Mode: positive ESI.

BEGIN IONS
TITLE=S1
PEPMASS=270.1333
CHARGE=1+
253.1257 191
252.1225 999 C13H18NO4+ loss of H2O
155.0719 67
139.0745 75 C8H11O2+ loss of C5H9NO3
131.0731 112 C9H9N+•
130.0652 96 C9H8N+ loss of C4H12O5
116.0706 450 C5H10NO2+ loss of C8H10O3
114.0559 51 C5H8NO2+ loss of C8H12O3
109.0659 77
81.0706 71 C6H9+ loss of C7H11NO5
70.0654 468 C4H8N+
END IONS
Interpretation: Likely formula C13H19NO5 ([M+H]+, ion C13H20NO5+). It comes off at 2.6 min.
Structure candidates for C13H19NO5 [M+H]+, most likely first: O=C(O)C1CCCCC1C(=O)N1CCCC1C(=O)O (in silico) 0.18 | something else 0.82

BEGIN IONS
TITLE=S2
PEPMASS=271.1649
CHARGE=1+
254.1419 61
147.0764 335 C5H11N2O3+ loss of C8H12O
142.1238 71
130.0499 999 C5H8NO3+ loss of C8H15NO
129.0675 319
125.0976 249
123.1172 70 C9H15+ loss of C4H8N2O4
101.0719 152 C4H9N2O+ loss of C9H14O3
97.1021 214 C7H13+ loss of C6H10N2O4
95.0860 78 C7H11+ loss of C6H12N2O4
84.0445 242 C4H6NO+ loss of C9H17NO3
83.0608 72 C4H7N2+ loss of C9H16O4
81.0705 139 C6H9+ loss of C7H14N2O4
69.0705 129 C5H9+
END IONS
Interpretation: Likely formula C13H22N2O4 ([M+H]+, ion C13H23N2O4+). Likely class: Carboxylic acids and derivatives. It comes off at 2.6 min.

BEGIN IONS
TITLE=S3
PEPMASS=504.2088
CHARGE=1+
293.1373 265 C16H21O5+
198.0877 101 C10H14O4+•
197.0809 999 C10H13O4+
153.0562 32
END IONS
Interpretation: Likely formula C22H30O12 ([M+NH4]+, ion C22H34NO12+). It comes off at 2.7 min.

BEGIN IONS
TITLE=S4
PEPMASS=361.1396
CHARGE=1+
361.1388 323 C18H21N2O6+ precursor
343.1277 174 C18H19N2O5+ loss of H2O
333.1432 138 C17H21N2O5+ loss of CO
302.1267 86
301.1167 326 C16H17N2O4+ loss of C2H4O2
300.1407 238
299.1378 999 C17H19N2O3+ loss of CH2O3
284.1131 112
283.1070 270 C16H15N2O3+ loss of C2H6O3
274.1264 129
273.1226 634 C15H17N2O3+ loss of C3H4O3
255.1121 287 C15H15N2O2+ loss of C3H6O4
227.1188 94 C14H15N2O+ loss of C4H6O5
202.1103 113 C12H14N2O+•
END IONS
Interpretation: Ion formula C18H21N2O6+; adduct and structure open. It comes off at 2.7 min.

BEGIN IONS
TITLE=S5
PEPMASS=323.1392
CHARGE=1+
305.1333 75
277.1353 131
221.1192 203 C16H15N+•
220.1122 631 C16H14N+ loss of C3H5NO3
202.1102 175 C12H14N2O+•
178.0862 422 C10H12NO2+ loss of C9H7NO
143.0954 75
132.0808 999 C9H10N+ loss of C10H9NO3
123.1182 251
113.0608 146
102.0920 97 C5H12NO+
95.0863 50 C7H11+
84.0812 72 C5H10N+
81.0705 91 C6H9+
END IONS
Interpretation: Level 4: C19H18N2O3 | [M+H]+. It comes off at 2.7 min.

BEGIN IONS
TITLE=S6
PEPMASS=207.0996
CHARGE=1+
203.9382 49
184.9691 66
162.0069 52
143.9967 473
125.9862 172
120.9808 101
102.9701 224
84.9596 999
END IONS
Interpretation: Unassigned. It comes off at 2.7 min.

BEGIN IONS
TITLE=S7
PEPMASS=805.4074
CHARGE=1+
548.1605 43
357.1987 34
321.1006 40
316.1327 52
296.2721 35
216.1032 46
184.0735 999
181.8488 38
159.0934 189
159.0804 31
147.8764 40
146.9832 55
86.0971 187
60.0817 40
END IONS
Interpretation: Not annotated. It comes off at 2.7 min.

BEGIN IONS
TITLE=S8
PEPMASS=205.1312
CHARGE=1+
205.1311 999 C10H18N2NaO+ precursor
196.1311 24
179.1239 83
178.1202 705 C9H17NNaO+ loss of HCN
END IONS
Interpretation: Ion formula C10H18N2NaO+; adduct and structure open. It comes off at 2.8 min.

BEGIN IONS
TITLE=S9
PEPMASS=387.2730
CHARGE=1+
206.1345 133
205.1311 999 C10H18N2NaO+ loss of C10H18N2O
205.1043 34
178.1201 162 C9H17NNaO+
END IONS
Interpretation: Ion formula C20H36N4NaO2+; adduct and structure open. It comes off at 2.8 min.

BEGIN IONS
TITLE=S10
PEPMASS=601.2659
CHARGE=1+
302.1612 81
302.1250 170
301.1580 452 C22H21O+
301.1220 758 C21H17O2+
300.1466 127 C17H20N2O3+•
299.1378 165 C17H19N2O3+
285.1222 364 C16H17N2O3+
283.1118 122 C21H15O+
267.1166 95 C21H15+
256.1161 230
255.1122 999 C15H15N2O2+
227.1174 112 C14H15N2O+
225.1073 85 C7H17N2O6+
224.1070 150 C15H14NO+
END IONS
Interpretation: Likely formula C33H36N4O7 ([M+H]+, ion C33H37N4O7+). It comes off at 2.8 min.

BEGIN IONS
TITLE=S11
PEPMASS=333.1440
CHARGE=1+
333.1434 490 C17H21N2O5+ precursor
315.1325 285 C17H19N2O4+ loss of H2O
301.1169 134 C16H17N2O4+ loss of CH4O
269.1276 184 C16H17N2O2+ loss of CH2O2 + H2O
255.1121 402 C15H15N2O2+ loss of C2H6O3
231.1123 210 C13H15N2O2+ loss of C4H6O3
216.1019 405 C13H14NO2+ loss of C4H7NO3
215.1176 316 C13H15N2O+ loss of C4H6O4
191.0813 999 C10H11N2O2+ loss of C7H10O3
190.0862 178 C11H12NO2+ loss of C6H9NO3
188.0705 200 C11H10NO2+ loss of C6H11NO3
174.0912 470 C11H12NO+ loss of C6H9NO4
148.0756 213 C9H10NO+ loss of C8H11NO4
136.0758 219 C8H10NO+ loss of C9H11NO4
END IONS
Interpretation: Likely formula C17H20N2O5 ([M+H]+, ion C17H21N2O5+). It comes off at 2.8 min.

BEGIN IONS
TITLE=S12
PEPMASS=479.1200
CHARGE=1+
456.0437 32
304.0941 156 C16H16O6+•
303.0855 999 C16H15O6+ loss of C6H8O6
294.8495 35
179.0361 135
178.0595 48
177.0547 419 C10H9O3+
171.0305 46
153.0183 314 C7H5O4+
85.0291 46 C4H5O2+
END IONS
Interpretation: Ion formula C22H23O12+; adduct and structure open. It comes off at 2.9 min.

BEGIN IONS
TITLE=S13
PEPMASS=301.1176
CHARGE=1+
301.1171 138 C16H17N2O4+ precursor
283.1071 80 C16H15N2O3+ loss of H2O
256.1163 207
255.1123 999 C15H15N2O2+ loss of CH2O2
241.0964 59 C14H13N2O2+ loss of C2H4O2
240.0882 61
227.1173 164 C14H15N2O+ loss of C2H2O3
227.0820 92 C13H11N2O2+ loss of C3H6O2
210.0909 37
END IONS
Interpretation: Likely formula C16H16N2O4 ([M+H]+, ion C16H17N2O4+). It comes off at 2.9 min.

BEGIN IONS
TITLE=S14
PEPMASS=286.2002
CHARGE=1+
286.2007 381 C15H28NO4+ precursor
263.0816 42
244.1823 42
227.1274 91 C12H19O4+ loss of C3H9N
217.0776 61
123.1178 70
86.0320 30
85.0284 999 C4H5O2+
84.9605 63
81.0704 54 C6H9+
60.0812 131 C3H10N+
58.0659 58 C3H8N+
END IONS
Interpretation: acylcarnitine; CAR 8:1; C15H27NO4; [M+H]+. It comes off at 2.9 min.

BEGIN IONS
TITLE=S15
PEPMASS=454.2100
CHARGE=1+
385.0548 100
367.0442 68
279.1770 182
278.1741 999 C16H24NO3+ loss of C6H8O6
184.0752 36
104.1078 75 C5H14NO+
87.1002 31
86.0964 574 C5H12N+
85.0291 30
END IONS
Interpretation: Likely formula C22H31NO9 ([M+H]+, ion C22H32NO9+). It comes off at 2.9 min.
Structure candidates for C22H31NO9 [M+H]+, most likely first: O=C(O)C1OC(Oc2cc(CCCCC(=O)N3CCCCC3)ccc2O)C(O)C(O)C1O (in silico) 0.12 | O=C(O)C1OC(Oc2ccc(CCCCC(=O)N3CCCCC3)cc2O)C(O)C(O)C1O (in silico) 0.10 | something else 0.78

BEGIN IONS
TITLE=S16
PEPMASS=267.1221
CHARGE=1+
267.1215 851 C14H19O5+ precursor
249.1112 334 C14H17O4+ loss of H2O
231.1011 512 C14H15O3+ loss of 2 H2O
221.1168 388 C13H17O3+ loss of CH2O2
211.0633 190
207.1013 877 C12H15O3+ loss of C2H4O2
203.1067 999 C13H15O2+ loss of CH2O2 + H2O
189.0914 403 C12H13O2+ loss of C2H6O3
165.0547 817 C9H9O3+ loss of C5H10O2
149.0961 765 C10H13O+ loss of C4H6O4
123.0816 233
101.0233 500 C4H5O3+ loss of C10H14O2
81.0707 176 C6H9+ loss of C8H10O5
55.0186 205 C3H3O+
END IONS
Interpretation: Tentative composition C14H19O5+. It comes off at 3.0 min.

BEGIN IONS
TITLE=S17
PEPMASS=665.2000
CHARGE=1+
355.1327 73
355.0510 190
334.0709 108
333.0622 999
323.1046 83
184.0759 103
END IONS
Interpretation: Unknown. It comes off at 3.0 min.

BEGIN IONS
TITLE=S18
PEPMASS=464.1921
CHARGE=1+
464.1917 89 C23H30NO9+ precursor
290.1740 59 C17H24NO3+ loss of C6H6O6
289.1620 216
288.1586 999 C17H22NO3+ loss of C6H8O6
204.0737 114
203.0704 802 C12H11O3+
137.0599 127 C8H9O2+
112.0757 51 C6H10NO+
86.0964 45 C5H12N+
84.0807 34
END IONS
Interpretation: Likely formula C23H29NO9 ([M+H]+, ion C23H30NO9+). It comes off at 3.1 min.
Structure candidates for C23H29NO9 [M+H]+, most likely first: COc1cc(C=CC=CC(=O)N2CCCCC2)ccc1OC1OC(C(=O)O)C(O)C(O)C1O (in silico) 0.21 | COc1ccc(C=CC=CC(=O)N2CCCCC2)cc1OC1OC(C(=O)O)C(O)C(O)C1O (in silico) 0.03 | something else 0.76

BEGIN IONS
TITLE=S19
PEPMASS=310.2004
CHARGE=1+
310.2001 298 C17H28NO4+ precursor
251.1271 66 C14H19O4+ loss of C3H9N
245.1027 36
156.0767 143
156.0112 132
149.0961 45 C10H13O+ loss of C7H15NO3
121.1012 99 C9H13+ loss of C8H15NO4
108.0443 63 C6H6NO+
93.0698 56 C7H9+
86.0318 50
85.0284 999 C4H5O2+
79.0543 44 C6H7+
60.0811 55 C3H10N+
END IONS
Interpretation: Fragments are those of a acylcarnitine. Mass fits CAR 10:3, C17H27NO4, as [M+H]+. It comes off at 3.1 min.

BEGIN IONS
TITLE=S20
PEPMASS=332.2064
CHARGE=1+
332.2101 474 C16H30NO6+ precursor
315.1330 181
287.1373 88
256.1582 190
201.0574 69
145.0498 119 C6H9O4+ loss of C10H21NO2
130.0500 94 C5H8NO3+
124.1121 807 C8H14N+
123.1168 176 C9H15+
118.0862 999 C5H12NO2+
85.0284 979 C4H5O2+
81.0705 87 C6H9+
60.0811 116 C3H10N+
56.0499 286 C3H6N+
END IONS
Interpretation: acylcarnitine; CAR 9:1;O2; C16H29NO6; [M+H]+. It comes off at 3.2 min.

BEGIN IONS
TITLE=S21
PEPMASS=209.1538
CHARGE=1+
209.1568 112
203.9410 124
193.0861 734
191.1458 164
186.9674 112
165.0909 999 C10H13O2+ loss of C3H8
164.1088 103
151.0752 947 C9H11O2+ loss of C4H10
151.0407 90
143.9969 186
135.0821 212
109.0648 292 C7H9O+ loss of C6H12O
102.9713 120
84.9597 466
END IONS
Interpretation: Ion formula C13H21O2+; adduct and structure open. It comes off at 3.2 min.
Structure candidates for C13H20O2 [M+H]+, most likely first: CC(=O)C=CC12OC1(C)CCCC2(C)C 0.35 | CC1CC=C2C(C)(C)CC(=O)CC2(C)O1 0.08 | something else 0.57

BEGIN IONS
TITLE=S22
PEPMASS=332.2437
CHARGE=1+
332.2480 661
315.1365 65
202.1104 74
201.0577 91
190.0874 43
145.0494 156 C6H9O4+ loss of C11H25NO
124.1121 243 C8H14N+
123.1168 122 C9H15+
118.0863 282 C5H12NO2+
85.0284 999 C4H5O2+
81.0706 104 C6H9+
60.0811 137 C3H10N+
58.0659 94 C3H8N+
56.0502 88 C3H6N+
END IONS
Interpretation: Lipid: CAR 10:0;O (C17H33NO5, [M+H]+). It comes off at 3.2 min.

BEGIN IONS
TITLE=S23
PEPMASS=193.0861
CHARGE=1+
193.0860 347 C11H13O3+ precursor
166.0943 135
165.0909 999 C10H13O2+ loss of CO
152.0787 100
151.0753 923 C9H11O2+ loss of C2H2O
150.0674 35
135.0805 58 C9H11O+ loss of C2H2O2
105.0698 93 C8H9+ loss of C3H4O3
END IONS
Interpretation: Ion formula C11H13O3+; adduct and structure open. Likely class: Phenylpropanoic acids. It comes off at 3.2 min.

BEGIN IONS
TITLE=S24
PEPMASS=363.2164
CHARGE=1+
363.2161 999 C21H31O5+ precursor
345.2055 118 C21H29O4+ loss of H2O
327.1944 279 C21H27O3+ loss of 2 H2O
309.1837 219 C21H25O2+ loss of 3 H2O
297.1842 114 C20H25O2+ loss of CH6O3
269.1892 118 C19H25O+ loss of C2H6O4
267.1736 172 C19H23O+ loss of C2H8O4
241.1582 108 C17H21O+ loss of C4H10O4
187.1118 110 C13H15O+ loss of C8H16O4
147.1168 108 C11H15+
123.0804 141 C8H11O+
121.0648 879 C8H9O+
109.0648 118 C7H9O+
97.0647 222 C6H9O+
END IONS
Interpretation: Neutral formula C21H30O5 ([M+H]+); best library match Hydrocortisone, SMILES CC12CCC(=O)C=C1CCC1C2C(O)CC2(C)C1CCC2(O)C(=O)CO. It comes off at 3.2 min.

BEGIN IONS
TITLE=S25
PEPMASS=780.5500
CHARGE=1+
597.4974 34
184.0732 999 C5H15NO4P+
184.0503 32
146.9816 170
125.0010 34
86.0964 184 C5H12N+
END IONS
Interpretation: Likely formula C44H78NO8P ([M+H]+, ion C44H79NO8P+). It comes off at 3.2 min.

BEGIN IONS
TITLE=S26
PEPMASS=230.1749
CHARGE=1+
215.1129 97
213.1701 100
212.1644 520 C12H22NO2+ loss of H2O
196.1418 195
195.1380 999 C12H19O2+ loss of H2O + NH3
177.1271 385 C12H17O+ loss of 2 H2O + NH3
167.1449 96
166.1587 161 C11H20N+ loss of CH2O2 + H2O
149.1324 289 C11H17+ loss of CH7NO3
137.0960 331 C9H13O+ loss of C3H11NO2
121.1011 337 C9H13+ loss of C3H11NO3
109.1012 141 C8H13+ loss of C4H11NO3
87.0440 204 C4H7O2+ loss of C8H17NO
69.0706 107 C5H9+ loss of C7H15NO3
END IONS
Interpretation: Ion formula C12H24NO3+; adduct and structure open. It comes off at 3.3 min.

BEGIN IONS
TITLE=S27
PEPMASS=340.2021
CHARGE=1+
340.2014 862 C20H26N3O2+ precursor
213.1217 96
212.1180 778 C13H14N3+ loss of C7H12O2
205.1416 165
204.1382 999 C13H18NO+ loss of C7H8N2O
202.1105 44
196.0976 52
195.0918 300 C13H11N2+ loss of C7H15NO2
176.1454 44
148.0773 43
119.0604 297 C7H7N2+
106.0651 195 C7H8N+
94.0650 155 C6H8N+
81.0705 45 C6H9+
END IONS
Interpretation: Level 4: C20H25N3O2 | [M+H]+. It comes off at 3.3 min.

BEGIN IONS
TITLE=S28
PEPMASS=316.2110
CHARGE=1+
316.2111 382 C16H30NO5+ precursor
299.1379 58
270.2054 65 C15H28NO3+ loss of CH2O2
205.0902 35
204.0866 397 C8H14NO5+ loss of C8H16
158.0811 153 C7H12NO3+ loss of C9H18O2
145.0689 78
144.0656 999 C6H10NO3+ loss of C10H20O2
116.0705 49 C5H10NO2+
102.0912 31
71.0857 43 C5H11+
57.0703 47 C4H9+
END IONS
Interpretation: Likely formula C16H29NO5 ([M+H]+, ion C16H30NO5+). Likely class: Carboxylic acids and derivatives. It comes off at 3.4 min.

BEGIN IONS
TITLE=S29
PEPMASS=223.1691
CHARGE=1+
205.1584 261 C14H21O+ loss of H2O
200.9722 289
199.9966 298
176.9808 337
163.1480 610 C12H19+ loss of C2H4O2
155.9747 325
135.0806 424 C9H11O+ loss of C5H12O
121.1011 334 C9H13+ loss of C5H10O2
121.0648 518 C8H9O+ loss of C6H14O
107.0854 504 C8H11+ loss of C6H12O2
95.0854 339 C7H11+ loss of C7H12O2
93.0698 999 C7H9+ loss of C7H14O2
81.0699 326 C6H9+ loss of C8H14O2
79.0543 438 C6H7+ loss of C8H16O2
END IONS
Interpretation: Ion formula C14H23O2+; adduct and structure open. It comes off at 3.4 min.

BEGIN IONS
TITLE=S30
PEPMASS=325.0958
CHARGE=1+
325.0957 861 C13H17N4O4S+ precursor
297.0645 215 C11H13N4O4S+ loss of C2H4
231.0910 61
170.0925 257 C7H12N3O2+ loss of C6H5NO2S
157.0164 62
156.0113 999 C6H6NO2S+ loss of C7H11N3O2
142.0611 402 C5H8N3O2+ loss of C8H9NO2S
123.1182 62
108.0443 305 C6H6NO+
92.0493 119 C6H6N+
END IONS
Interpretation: Likely formula C13H16N4O4S ([M+H]+, ion C13H17N4O4S+). It comes off at 3.4 min.
Structure candidates for C13H16N4O4S [M+H]+, most likely first: CCOc1nc(NS(=O)(=O)c2ccc(N)cc2)cc(OC)n1 (in silico) 0.09 | CCOc1cc(NS(=O)(=O)c2ccc(N)cc2)nc(OC)n1 (in silico) 0.05 | CCOc1cc(OC)nc(NS(=O)(=O)c2ccc(N)cc2)n1 (in silico) 0.03 | something else 0.83

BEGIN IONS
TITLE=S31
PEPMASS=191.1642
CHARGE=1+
167.9793 199
167.9650 57
165.0931 89
151.0772 58
149.9545 57
139.9824 123
133.0648 88
128.0192 117
116.9661 70
107.9598 164
105.9629 290
73.0286 72 C3H5O2+ loss of C7H18O
59.0495 999 C3H7O+ loss of C7H16O2
57.0703 183 C4H9+ loss of C6H14O3
END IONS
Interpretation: Likely formula C10H22O3 ([M+H]+, ion C10H23O3+). It comes off at 3.4 min.
Structure candidates for C10H22O3 [M+H]+, most likely first: 1-(1-butoxypropan-2-yloxy)propan-2-ol, CCCCOCC(C)OCC(C)O 0.21 | 3-(3-butoxypropoxy)propan-1-ol, CCCCOCCCOCCCO (in silico) 0.05 | 2-(2-butoxypropoxy)propan-1-ol, CCCCOC(C)COC(C)CO 0.04 | something else 0.70

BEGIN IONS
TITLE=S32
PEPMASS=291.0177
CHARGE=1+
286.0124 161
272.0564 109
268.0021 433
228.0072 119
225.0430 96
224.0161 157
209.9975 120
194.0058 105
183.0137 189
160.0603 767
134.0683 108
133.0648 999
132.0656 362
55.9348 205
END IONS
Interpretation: Unassigned. It comes off at 3.5 min.

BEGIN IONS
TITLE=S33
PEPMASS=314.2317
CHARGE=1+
314.2314 324 C17H32NO4+ precursor
255.1584 76 C14H23O4+ loss of C3H9N
153.1273 31 C10H17O+ loss of C7H15NO3
135.1169 39 C10H15+ loss of C7H17NO4
86.0317 50
85.0284 999 C4H5O2+
60.0811 114 C3H10N+
END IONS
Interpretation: [M]+ of CAR 10:1, C17H32NO4; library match, given at the level the spectrum supports. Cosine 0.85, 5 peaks. It comes off at 3.5 min.

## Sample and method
Source: Homo sapiens
MS platform: Q Exactive
Preparation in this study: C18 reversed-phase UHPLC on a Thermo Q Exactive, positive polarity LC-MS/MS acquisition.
Material: blood plasma
Method: C18 RP-UHPLC, positive mode, Q Exactive
Dataset: ONR HumanStudy
Tags: Sleep
Repository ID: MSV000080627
